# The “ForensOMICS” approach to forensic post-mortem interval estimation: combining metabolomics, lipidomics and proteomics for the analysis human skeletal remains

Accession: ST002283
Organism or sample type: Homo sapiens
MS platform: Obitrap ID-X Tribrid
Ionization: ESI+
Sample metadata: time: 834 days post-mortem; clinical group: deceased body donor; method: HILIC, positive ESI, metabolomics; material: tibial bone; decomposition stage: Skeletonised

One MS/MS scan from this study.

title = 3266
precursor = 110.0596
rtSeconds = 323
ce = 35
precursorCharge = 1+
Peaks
m=67.0413 h=10
m=80.0490 h=4 <C5H6N+>
m=82.0646 h=8 <C5H8N+>
m=93.0443 h=4
m=95.0361 h=8 <C5H5NO+•>
m=110.0594 h=100 <C6H8NO+ (precursor)>
ID: C6H8NO+; most likely C6H7NO as [M+H]+. No structure assigned. (p = 0.98).
Structure candidates for C6H7NO [M+H]+, most likely first: 1-Methyl-2-pyridone, Cn1ccccc1=O, p=19%; 3-Hydroxy-2-methylpyridine, Cc1ncccc1O, p=3%; something else, p=78%
